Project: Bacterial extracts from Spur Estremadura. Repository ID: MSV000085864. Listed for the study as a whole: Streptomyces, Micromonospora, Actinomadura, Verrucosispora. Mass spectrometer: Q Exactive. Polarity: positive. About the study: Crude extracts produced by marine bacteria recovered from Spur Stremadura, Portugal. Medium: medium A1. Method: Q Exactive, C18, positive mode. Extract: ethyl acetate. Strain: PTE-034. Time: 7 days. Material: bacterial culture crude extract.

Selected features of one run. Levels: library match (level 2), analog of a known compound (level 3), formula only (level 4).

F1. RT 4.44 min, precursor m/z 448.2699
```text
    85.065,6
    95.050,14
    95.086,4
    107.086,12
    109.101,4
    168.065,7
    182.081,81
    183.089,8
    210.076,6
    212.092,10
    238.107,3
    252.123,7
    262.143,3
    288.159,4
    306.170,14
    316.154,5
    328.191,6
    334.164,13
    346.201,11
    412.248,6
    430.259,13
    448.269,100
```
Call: C25H38NO6+; most likely C25H37NO6 as [M+H]+. No structure assigned.
Annotated peaks: 85.065: C5H9O+; 95.050: C6H7O+; 95.086: C7H11+; 107.086: C8H11+; 109.101: C8H13+; 168.065: C8H10NO3+; 182.081: C9H12NO3+; 183.089: C9H13NO3+•; 210.076: C10H12NO4+; 212.092: C10H14NO4+; 252.123: C13H18NO4+; 288.159: C17H22NO3+; 306.170: C17H24NO4+; 316.154: C18H22NO4+; 328.191: C20H26NO3+; 334.164: C18H24NO5+; 346.201: C20H28NO4+; 412.248: C25H34NO4+ loss of 2 H2O; 430.259: C25H36NO5+ loss of H2O; 448.269: C25H38NO6+ precursor

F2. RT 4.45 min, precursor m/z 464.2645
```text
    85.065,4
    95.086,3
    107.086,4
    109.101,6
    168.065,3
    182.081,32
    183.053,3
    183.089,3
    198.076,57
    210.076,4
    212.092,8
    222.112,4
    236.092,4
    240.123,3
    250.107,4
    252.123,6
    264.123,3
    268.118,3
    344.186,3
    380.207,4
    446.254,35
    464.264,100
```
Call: Ion formula probably C25H38NO7+.
Annotated peaks: 85.065: C5H9O+; 95.086: C7H11+; 107.086: C8H11+; 109.101: C8H13+; 168.065: C8H10NO3+; 182.081: C9H12NO3+; 198.076: C9H12NO4+; 210.076: C10H12NO4+; 212.092: C10H14NO4+; 222.112: C12H16NO3+; 236.092: C12H14NO4+; 240.123: C12H18NO4+; 250.107: C13H16NO4+; 252.123: C13H18NO4+; 264.123: C14H18NO4+; 268.118: C13H18NO5+; 344.186: C20H26NO4+; 380.207: C20H30NO6+ loss of C5H8O; 446.254: C25H36NO6+ loss of H2O; 464.264: C25H38NO7+ precursor

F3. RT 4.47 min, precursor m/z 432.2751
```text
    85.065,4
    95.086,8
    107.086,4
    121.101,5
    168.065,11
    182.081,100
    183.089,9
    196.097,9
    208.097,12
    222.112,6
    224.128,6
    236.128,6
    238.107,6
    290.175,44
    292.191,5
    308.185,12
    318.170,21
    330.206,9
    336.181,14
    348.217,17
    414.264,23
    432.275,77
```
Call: C25H38NO5+; most likely C25H37NO5 as [M+H]+. No structure assigned.
Annotated peaks: 95.086: C7H11+; 121.101: C9H13+; 168.065: C8H10NO3+; 182.081: C9H12NO3+; 196.097: C10H14NO3+; 208.097: C11H14NO3+; 222.112: C12H16NO3+; 224.128: C12H18NO3+; 236.128: C13H18NO3+; 238.107: C12H16NO4+; 290.175: C17H24NO3+; 292.191: C17H26NO3+; 308.185: C17H26NO4+; 318.170: C18H24NO4+; 330.206: C20H28NO3+; 336.181: C18H26NO5+ loss of C7H12; 348.217: C20H30NO4+ loss of C5H8O; 414.264: C25H36NO4+ loss of H2O; 432.275: C25H38NO5+ precursor

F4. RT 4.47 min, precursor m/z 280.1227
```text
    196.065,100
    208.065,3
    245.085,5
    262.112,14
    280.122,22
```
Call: C12H18N5OS+; most likely C12H17N5OS as [M+H]+. No structure assigned.
Candidates for C12H17N5OS [M+H]+, with the chance of each: CSc1nc(NCC=C(C)CO)c2c(ncn2C)n1 (0.19); CSc1nc(NCC=C(C)CO)c2ncn(C)c2n1 (in silico) (0.06); CSc1nc(N(C)CC=C(C)CO)c2[nH]cnc2n1 (in silico) (0.04); not listed (0.71)
Annotated peaks: 196.065: C7H10N5S+ loss of C5H8O; 245.085: C12H13N4S+ loss of H2O + NH3; 262.112: C12H16N5S+ loss of H2O; 280.122: C12H18N5OS+ precursor

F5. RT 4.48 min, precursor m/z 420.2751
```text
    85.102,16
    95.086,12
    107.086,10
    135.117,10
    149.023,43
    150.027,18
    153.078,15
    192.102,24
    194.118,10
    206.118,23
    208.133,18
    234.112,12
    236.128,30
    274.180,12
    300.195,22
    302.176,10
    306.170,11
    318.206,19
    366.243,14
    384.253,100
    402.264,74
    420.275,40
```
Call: C24H38NO5+; most likely C24H37NO5 as [M+H]+. No structure assigned.
Candidates for C24H37NO5 [M+H]+, with the chance of each: CC=C(C)C(O)C(C)C=C(C)C(O)C(O)CC(C)=CCc1nc(OC)cc(O)c1C (in silico) (0.14); not listed (0.86)
Annotated peaks: 85.102: C6H13+; 95.086: C7H11+; 107.086: C8H11+; 135.117: C10H15+; 149.023: C8H5O3+; 153.078: C8H11NO2+•; 192.102: C11H14NO2+; 194.118: C11H16NO2+; 206.118: C12H16NO2+; 208.133: C12H18NO2+; 234.112: C13H16NO3+; 236.128: C13H18NO3+; 274.180: C17H24NO2+; 300.195: C19H26NO2+; 302.176: C18H24NO3+; 306.170: C17H24NO4+; 318.206: C19H28NO3+; 366.243: C24H32NO2+ loss of 3 H2O; 384.253: C24H34NO3+ loss of 2 H2O; 402.264: C24H36NO4+ loss of H2O; 420.275: C24H38NO5+ precursor

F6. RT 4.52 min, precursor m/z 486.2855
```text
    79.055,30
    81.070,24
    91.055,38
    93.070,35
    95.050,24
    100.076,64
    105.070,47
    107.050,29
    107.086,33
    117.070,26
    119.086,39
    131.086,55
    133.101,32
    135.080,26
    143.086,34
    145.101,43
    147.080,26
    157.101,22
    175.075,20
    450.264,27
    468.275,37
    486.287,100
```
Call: Composition C28H40NO6+; not identified further.
Annotated peaks: 79.055: C6H7+; 81.070: C6H9+; 91.055: C7H7+; 93.070: C7H9+; 95.050: C6H7O+; 100.076: C5H10NO+; 105.070: C8H9+; 107.050: C7H7O+; 107.086: C8H11+; 117.070: C9H9+; 119.086: C9H11+; 131.086: C10H11+; 133.101: C10H13+; 135.080: C9H11O+; 143.086: C11H11+; 145.101: C11H13+; 147.080: C10H11O+; 157.101: C12H13+; 175.075: C11H11O2+; 450.264: C28H36NO4+ loss of 2 H2O; 468.275: C28H38NO5+ loss of H2O; 486.287: C28H40NO6+ precursor

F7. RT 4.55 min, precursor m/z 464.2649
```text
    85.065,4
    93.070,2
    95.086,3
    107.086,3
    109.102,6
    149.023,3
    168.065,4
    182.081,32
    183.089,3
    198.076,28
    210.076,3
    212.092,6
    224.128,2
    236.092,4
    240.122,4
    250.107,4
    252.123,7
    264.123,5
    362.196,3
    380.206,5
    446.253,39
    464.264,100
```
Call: Ion formula probably C25H38NO7+.
Annotated peaks: 85.065: C5H9O+; 93.070: C7H9+; 95.086: C7H11+; 107.086: C8H11+; 109.102: C8H13+; 149.023: C8H5O3+; 168.065: C8H10NO3+; 182.081: C9H12NO3+; 198.076: C9H12NO4+; 210.076: C10H12NO4+; 212.092: C10H14NO4+; 224.128: C12H18NO3+; 236.092: C12H14NO4+; 240.122: C12H18NO4+; 250.107: C13H16NO4+; 252.123: C13H18NO4+; 264.123: C14H18NO4+; 362.196: C20H28NO5+; 380.206: C20H30NO6+ loss of C5H8O; 446.253: C25H36NO6+ loss of H2O; 464.264: C25H38NO7+ precursor

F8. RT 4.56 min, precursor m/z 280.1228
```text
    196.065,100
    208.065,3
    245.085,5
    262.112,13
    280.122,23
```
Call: C12H18N5OS+; most likely C12H17N5OS as [M+H]+. No structure assigned.
Candidates for C12H17N5OS [M+H]+, with the chance of each: CSc1nc(NCC=C(C)CO)c2c(ncn2C)n1 (0.19); CSc1nc(NCC=C(C)CO)c2ncn(C)c2n1 (in silico) (0.06); CSc1nc(N(C)CC=C(C)CO)c2[nH]cnc2n1 (in silico) (0.04); not listed (0.71)
Annotated peaks: 196.065: C7H10N5S+ loss of C5H8O; 245.085: C12H13N4S+ loss of H2O + NH3; 262.112: C12H16N5S+ loss of H2O; 280.122: C12H18N5OS+ precursor

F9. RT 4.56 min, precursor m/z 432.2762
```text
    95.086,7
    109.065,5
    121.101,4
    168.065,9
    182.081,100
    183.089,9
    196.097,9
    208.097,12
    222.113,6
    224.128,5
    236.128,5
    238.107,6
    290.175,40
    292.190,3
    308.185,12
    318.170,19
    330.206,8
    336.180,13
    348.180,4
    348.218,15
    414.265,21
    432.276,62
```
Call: C25H38NO5+; most likely C25H37NO5 as [M+H]+. No structure assigned.
Annotated peaks: 95.086: C7H11+; 109.065: C7H9O+; 168.065: C8H10NO3+; 182.081: C9H12NO3+; 196.097: C10H14NO3+; 208.097: C11H14NO3+; 222.113: C12H16NO3+; 224.128: C12H18NO3+; 236.128: C13H18NO3+; 238.107: C12H16NO4+; 290.175: C17H24NO3+; 308.185: C17H26NO4+; 318.170: C18H24NO4+; 330.206: C20H28NO3+; 336.180: C18H26NO5+ loss of C7H12; 348.218: C20H30NO4+ loss of C5H8O; 414.265: C25H36NO4+ loss of H2O; 432.276: C25H38NO5+ precursor

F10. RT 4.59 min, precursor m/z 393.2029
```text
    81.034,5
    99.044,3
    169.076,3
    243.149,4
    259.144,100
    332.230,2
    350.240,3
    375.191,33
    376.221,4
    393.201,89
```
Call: C20H29N2O6+; most likely C20H28N2O6 as [M+H]+. No structure assigned.
Candidates for C20H28N2O6 [M+H]+, with the chance of each: Hunanamycin A, Cc1cc2c3c(c1C)C(C)(C)CCn3c(=O)c(=O)n2CC(O)C(O)C(O)CO (0.49); Cc1cc2nc(OCC(O)C(O)C(O)CO)c(=O)n3c2c(c1C)C(C)(C)CC3 (0.17); not listed (0.34)
Annotated peaks: 81.034: C5H5O+; 259.144: C15H19N2O2+; 375.191: C20H27N2O5+ loss of H2O; 393.201: C20H29N2O6+ precursor

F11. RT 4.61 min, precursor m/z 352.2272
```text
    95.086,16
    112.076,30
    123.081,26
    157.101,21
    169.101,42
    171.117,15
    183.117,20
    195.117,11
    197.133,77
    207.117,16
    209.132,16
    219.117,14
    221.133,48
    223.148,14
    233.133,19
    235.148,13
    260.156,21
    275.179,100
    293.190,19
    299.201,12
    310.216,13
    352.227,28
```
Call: Composition C23H30NO2+; not identified further.
Annotated peaks: 95.086: C7H11+; 112.076: C6H10NO+; 123.081: C8H11O+; 157.101: C12H13+; 169.101: C13H13+; 171.117: C13H15+; 183.117: C14H15+; 195.117: C15H15+; 197.133: C15H17+; 207.117: C16H15+; 209.132: C16H17+; 219.117: C17H15+; 221.133: C17H17+; 223.148: C17H19+; 233.133: C18H17+; 235.148: C18H19+; 260.156: C20H20+•; 275.179: C21H23+ loss of C2H7NO2; 293.190: C21H25O+ loss of C2H5NO; 299.201: C20H27O2+ loss of C3H3N; 310.216: C21H28NO+ loss of C2H2O; 352.227: C23H30NO2+ precursor

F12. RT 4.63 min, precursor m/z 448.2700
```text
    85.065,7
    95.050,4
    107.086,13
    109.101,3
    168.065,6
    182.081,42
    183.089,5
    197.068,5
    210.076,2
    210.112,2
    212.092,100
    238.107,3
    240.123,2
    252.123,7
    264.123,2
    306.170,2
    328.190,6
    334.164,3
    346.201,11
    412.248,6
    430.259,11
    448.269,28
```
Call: C25H38NO6+; most likely C25H37NO6 as [M+H]+. No structure assigned.
Annotated peaks: 85.065: C5H9O+; 95.050: C6H7O+; 107.086: C8H11+; 168.065: C8H10NO3+; 182.081: C9H12NO3+; 212.092: C10H14NO4+; 252.123: C13H18NO4+; 328.190: C20H26NO3+; 346.201: C20H28NO4+; 412.248: C25H34NO4+ loss of 2 H2O; 430.259: C25H36NO5+ loss of H2O; 448.269: C25H38NO6+ precursor

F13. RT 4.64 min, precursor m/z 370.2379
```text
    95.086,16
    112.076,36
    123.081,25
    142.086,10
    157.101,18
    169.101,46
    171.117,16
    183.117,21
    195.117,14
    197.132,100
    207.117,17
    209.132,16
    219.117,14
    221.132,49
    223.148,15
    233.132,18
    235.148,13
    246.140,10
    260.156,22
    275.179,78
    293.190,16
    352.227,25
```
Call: Composition C23H32NO3+; not identified further.
Annotated peaks: 95.086: C7H11+; 112.076: C6H10NO+; 123.081: C8H11O+; 142.086: C7H12NO2+; 157.101: C12H13+; 169.101: C13H13+; 171.117: C13H15+; 183.117: C14H15+; 195.117: C15H15+; 197.132: C15H17+; 207.117: C16H15+; 209.132: C16H17+; 221.132: C17H17+; 223.148: C17H19+; 235.148: C18H19+; 260.156: C20H20+•; 275.179: C21H23+ loss of C2H9NO3; 293.190: C21H25O+ loss of C2H7NO2; 352.227: C23H30NO2+ loss of H2O

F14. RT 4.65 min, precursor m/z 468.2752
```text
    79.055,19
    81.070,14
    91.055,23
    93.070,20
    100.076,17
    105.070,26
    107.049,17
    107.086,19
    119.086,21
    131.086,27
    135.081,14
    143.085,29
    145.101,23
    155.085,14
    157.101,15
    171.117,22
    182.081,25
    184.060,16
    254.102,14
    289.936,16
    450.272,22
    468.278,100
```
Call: Composition C28H38NO5+; not identified further.
Candidates for C28H39NO6 [M+H-H2O]+, with the chance of each: Dracolactam B, CC1=CC=CC2OC(CC2O)C(O)C(O)C(C)C=CC=CC=CC(=O)NC(C)CC(O)C=CC=C1 (0.10); not listed (0.90)
Annotated peaks: 79.055: C6H7+; 81.070: C6H9+; 91.055: C7H7+; 93.070: C7H9+; 100.076: C5H10NO+; 105.070: C8H9+; 107.049: C7H7O+; 107.086: C8H11+; 119.086: C9H11+; 131.086: C10H11+; 135.081: C9H11O+; 143.085: C11H11+; 145.101: C11H13+; 155.085: C12H11+; 157.101: C12H13+; 171.117: C13H15+; 182.081: C9H12NO3+; 184.060: C8H10NO4+; 254.102: C12H16NO5+; 468.278: C28H38NO5+ precursor

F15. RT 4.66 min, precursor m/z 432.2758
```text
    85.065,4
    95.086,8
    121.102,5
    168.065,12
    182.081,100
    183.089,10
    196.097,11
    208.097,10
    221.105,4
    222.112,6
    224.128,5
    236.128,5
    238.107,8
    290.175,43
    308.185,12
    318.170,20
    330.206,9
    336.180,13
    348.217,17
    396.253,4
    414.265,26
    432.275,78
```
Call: C25H38NO5+; most likely C25H37NO5 as [M+H]+. No structure assigned.
Annotated peaks: 85.065: C5H9O+; 95.086: C7H11+; 121.102: C9H13+; 168.065: C8H10NO3+; 182.081: C9H12NO3+; 196.097: C10H14NO3+; 208.097: C11H14NO3+; 222.112: C12H16NO3+; 224.128: C12H18NO3+; 236.128: C13H18NO3+; 238.107: C12H16NO4+; 290.175: C17H24NO3+; 308.185: C17H26NO4+; 318.170: C18H24NO4+; 330.206: C20H28NO3+; 336.180: C18H26NO5+ loss of C7H12; 348.217: C20H30NO4+ loss of C5H8O; 396.253: C25H34NO3+ loss of 2 H2O; 414.265: C25H36NO4+ loss of H2O; 432.275: C25H38NO5+ precursor

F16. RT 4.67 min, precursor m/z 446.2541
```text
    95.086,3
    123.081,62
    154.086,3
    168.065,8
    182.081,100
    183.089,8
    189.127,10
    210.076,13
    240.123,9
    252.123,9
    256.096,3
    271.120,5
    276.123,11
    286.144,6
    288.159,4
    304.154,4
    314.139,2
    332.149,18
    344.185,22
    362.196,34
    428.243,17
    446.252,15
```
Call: Composition C25H36NO6+; not identified further.
Annotated peaks: 123.081: C8H11O+; 168.065: C8H10NO3+; 182.081: C9H12NO3+; 189.127: C13H17O+; 210.076: C10H12NO4+; 240.123: C12H18NO4+; 252.123: C13H18NO4+; 276.123: C15H18NO4+; 286.144: C17H20NO3+; 304.154: C17H22NO4+; 332.149: C18H22NO5+; 344.185: C20H26NO4+; 362.196: C20H28NO5+ loss of C5H8O; 428.243: C25H34NO5+ loss of H2O; 446.252: C25H36NO6+ precursor

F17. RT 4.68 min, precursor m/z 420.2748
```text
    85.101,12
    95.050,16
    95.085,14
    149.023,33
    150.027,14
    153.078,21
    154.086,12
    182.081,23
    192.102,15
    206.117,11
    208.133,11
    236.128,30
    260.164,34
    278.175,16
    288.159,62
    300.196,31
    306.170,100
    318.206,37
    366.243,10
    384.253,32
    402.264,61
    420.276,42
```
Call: C24H38NO5+; most likely C24H37NO5 as [M+H]+. No structure assigned.
Annotated peaks: 85.101: C6H13+; 95.050: C6H7O+; 95.085: C7H11+; 149.023: C8H5O3+; 153.078: C8H11NO2+•; 154.086: C8H12NO2+; 182.081: C9H12NO3+; 192.102: C11H14NO2+; 206.117: C12H16NO2+; 208.133: C12H18NO2+; 236.128: C13H18NO3+; 260.164: C16H22NO2+; 278.175: C16H24NO3+; 288.159: C17H22NO3+; 300.196: C19H26NO2+; 306.170: C17H24NO4+; 318.206: C19H28NO3+; 366.243: C24H32NO2+ loss of 3 H2O; 384.253: C24H34NO3+ loss of 2 H2O; 402.264: C24H36NO4+ loss of H2O; 420.276: C24H38NO5+ precursor

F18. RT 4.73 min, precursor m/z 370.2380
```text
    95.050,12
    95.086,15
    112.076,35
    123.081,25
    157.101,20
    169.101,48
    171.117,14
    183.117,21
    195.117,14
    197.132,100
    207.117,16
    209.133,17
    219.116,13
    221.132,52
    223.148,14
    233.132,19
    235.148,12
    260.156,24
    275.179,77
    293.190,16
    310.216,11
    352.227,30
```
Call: Composition C23H32NO3+; not identified further.
Annotated peaks: 95.050: C6H7O+; 95.086: C7H11+; 112.076: C6H10NO+; 123.081: C8H11O+; 157.101: C12H13+; 169.101: C13H13+; 171.117: C13H15+; 183.117: C14H15+; 195.117: C15H15+; 197.132: C15H17+; 207.117: C16H15+; 209.133: C16H17+; 221.132: C17H17+; 223.148: C17H19+; 235.148: C18H19+; 260.156: C20H20+•; 275.179: C21H23+ loss of C2H9NO3; 293.190: C21H25O+ loss of C2H7NO2; 310.216: C21H28NO+ loss of C2H4O2; 352.227: C23H30NO2+ loss of H2O

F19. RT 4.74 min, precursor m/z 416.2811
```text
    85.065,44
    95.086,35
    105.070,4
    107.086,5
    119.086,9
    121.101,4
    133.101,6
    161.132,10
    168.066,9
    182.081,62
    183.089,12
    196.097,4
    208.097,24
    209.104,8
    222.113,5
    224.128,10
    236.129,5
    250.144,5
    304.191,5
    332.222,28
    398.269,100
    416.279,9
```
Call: [M+H]+ of C25H37NO4. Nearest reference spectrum Piericidin-A1-CD, CC=C(C)C(O)C(C)C=C(C)C=CCC(C)=CCc1[nH]c(OC)c(OC)c(=O)c1C; the fit is partial, so an isomer is as likely.
Annotated peaks: 107.086: C8H11+; 119.086: C9H11+; 121.101: C9H13+; 133.101: C10H13+; 161.132: C12H17+; 168.066: C8H10NO3+; 182.081: C9H12NO3+; 196.097: C10H14NO3+; 208.097: C11H14NO3+; 222.113: C12H16NO3+; 224.128: C12H18NO3+; 236.129: C13H18NO3+; 250.144: C14H20NO3+; 304.191: C18H26NO3+; 332.222: C20H30NO3+ loss of C5H8O; 398.269: C25H36NO3+ loss of H2O; 416.279: C25H38NO4+ precursor

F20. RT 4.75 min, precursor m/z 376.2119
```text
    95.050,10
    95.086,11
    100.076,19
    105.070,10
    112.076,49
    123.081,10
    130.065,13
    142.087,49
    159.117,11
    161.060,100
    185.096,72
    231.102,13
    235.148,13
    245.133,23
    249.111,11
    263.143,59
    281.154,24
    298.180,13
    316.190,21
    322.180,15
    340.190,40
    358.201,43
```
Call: Level 4: C21H30NO5+.
Annotated peaks: 95.050: C6H7O+; 95.086: C7H11+; 100.076: C5H10NO+; 105.070: C8H9+; 112.076: C6H10NO+; 123.081: C8H11O+; 130.065: C9H8N+; 142.087: C7H12NO2+; 159.117: C12H15+; 161.060: C10H9O2+; 185.096: C13H13O+; 231.102: C14H15O3+; 235.148: C18H19+; 245.133: C19H17+; 249.111: C14H17O4+; 263.143: C19H19O+; 281.154: C19H21O2+ loss of C2H9NO3; 298.180: C19H24NO2+ loss of C2H6O3; 316.190: C19H26NO3+ loss of C2H4O2; 322.180: C21H24NO2+ loss of 3 H2O; 340.190: C21H26NO3+ loss of 2 H2O; 358.201: C21H28NO4+ loss of H2O

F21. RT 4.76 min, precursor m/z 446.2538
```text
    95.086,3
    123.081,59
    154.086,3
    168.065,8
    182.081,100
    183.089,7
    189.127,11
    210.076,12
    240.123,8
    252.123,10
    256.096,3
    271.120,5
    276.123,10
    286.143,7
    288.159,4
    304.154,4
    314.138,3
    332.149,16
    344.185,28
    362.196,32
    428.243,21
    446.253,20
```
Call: C25H36NO6+; most likely C25H35NO6 as [M+H]+. No structure assigned.
Annotated peaks: 123.081: C8H11O+; 168.065: C8H10NO3+; 182.081: C9H12NO3+; 189.127: C13H17O+; 210.076: C10H12NO4+; 240.123: C12H18NO4+; 252.123: C13H18NO4+; 276.123: C15H18NO4+; 286.143: C17H20NO3+; 288.159: C17H22NO3+; 332.149: C18H22NO5+; 344.185: C20H26NO4+; 362.196: C20H28NO5+ loss of C5H8O; 428.243: C25H34NO5+ loss of H2O; 446.253: C25H36NO6+ precursor

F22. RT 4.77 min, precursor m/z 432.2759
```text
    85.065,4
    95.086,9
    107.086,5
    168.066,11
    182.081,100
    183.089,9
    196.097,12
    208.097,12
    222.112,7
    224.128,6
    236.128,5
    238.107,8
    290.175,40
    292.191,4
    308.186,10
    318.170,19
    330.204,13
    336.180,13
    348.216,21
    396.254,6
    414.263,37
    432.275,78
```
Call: C25H38NO5+; most likely C25H37NO5 as [M+H]+. No structure assigned.
Annotated peaks: 85.065: C5H9O+; 95.086: C7H11+; 107.086: C8H11+; 168.066: C8H10NO3+; 182.081: C9H12NO3+; 196.097: C10H14NO3+; 208.097: C11H14NO3+; 222.112: C12H16NO3+; 224.128: C12H18NO3+; 236.128: C13H18NO3+; 238.107: C12H16NO4+; 290.175: C17H24NO3+; 292.191: C17H26NO3+; 308.186: C17H26NO4+; 318.170: C18H24NO4+; 336.180: C18H26NO5+ loss of C7H12; 348.216: C20H30NO4+ loss of C5H8O; 396.254: C25H34NO3+ loss of 2 H2O; 414.263: C25H36NO4+ loss of H2O; 432.275: C25H38NO5+ precursor

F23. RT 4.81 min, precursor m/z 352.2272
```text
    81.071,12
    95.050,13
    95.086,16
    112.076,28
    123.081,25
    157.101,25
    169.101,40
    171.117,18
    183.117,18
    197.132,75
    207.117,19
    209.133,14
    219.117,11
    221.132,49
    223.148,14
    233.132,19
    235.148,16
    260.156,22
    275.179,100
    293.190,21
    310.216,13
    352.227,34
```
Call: Composition C23H30NO2+; not identified further.
Annotated peaks: 81.071: C6H9+; 95.050: C6H7O+; 95.086: C7H11+; 112.076: C6H10NO+; 123.081: C8H11O+; 157.101: C12H13+; 169.101: C13H13+; 171.117: C13H15+; 183.117: C14H15+; 197.132: C15H17+; 207.117: C16H15+; 209.133: C16H17+; 219.117: C17H15+; 221.132: C17H17+; 223.148: C17H19+; 233.132: C18H17+; 235.148: C18H19+; 260.156: C20H20+•; 275.179: C21H23+ loss of C2H7NO2; 293.190: C21H25O+ loss of C2H5NO; 310.216: C21H28NO+ loss of C2H2O; 352.227: C23H30NO2+ precursor

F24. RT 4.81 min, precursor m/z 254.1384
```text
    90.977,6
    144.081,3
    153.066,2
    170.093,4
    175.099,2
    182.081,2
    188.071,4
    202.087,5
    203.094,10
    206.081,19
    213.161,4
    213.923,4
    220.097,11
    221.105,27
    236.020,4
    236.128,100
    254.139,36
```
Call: C13H20NO4+; most likely C13H19NO4 as [M+H]+. No structure assigned.
Annotated peaks: 188.071: C11H10NO2+ loss of C2H10O2; 202.087: C12H12NO2+ loss of CH8O2; 203.094: C12H13NO2+•; 206.081: C11H12NO3+ loss of C2H8O; 220.097: C12H14NO3+ loss of CH6O; 221.105: C12H15NO3+•; 236.128: C13H18NO3+ loss of H2O; 254.139: C13H20NO4+ precursor

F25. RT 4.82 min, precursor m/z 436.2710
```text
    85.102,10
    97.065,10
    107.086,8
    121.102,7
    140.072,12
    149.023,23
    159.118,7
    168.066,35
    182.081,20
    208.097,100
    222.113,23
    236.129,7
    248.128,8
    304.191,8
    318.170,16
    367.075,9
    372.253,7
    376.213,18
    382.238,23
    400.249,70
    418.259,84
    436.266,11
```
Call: C24H38NO6+; most likely C24H37NO6 as [M+H]+. No structure assigned.
Annotated peaks: 85.102: C6H13+; 97.065: C6H9O+; 107.086: C8H11+; 121.102: C9H13+; 140.072: C7H10NO2+; 149.023: C8H5O3+; 159.118: C12H15+; 168.066: C8H10NO3+; 182.081: C9H12NO3+; 208.097: C11H14NO3+; 222.113: C12H16NO3+; 236.129: C13H18NO3+; 248.128: C14H18NO3+; 304.191: C18H26NO3+; 318.170: C18H24NO4+; 372.253: C23H34NO3+ loss of CH2O2 + H2O; 376.213: C21H30NO5+ loss of C3H8O; 382.238: C24H32NO3+ loss of 3 H2O; 400.249: C24H34NO4+ loss of 2 H2O; 418.259: C24H36NO5+ loss of H2O; 436.266: C24H38NO6+ precursor
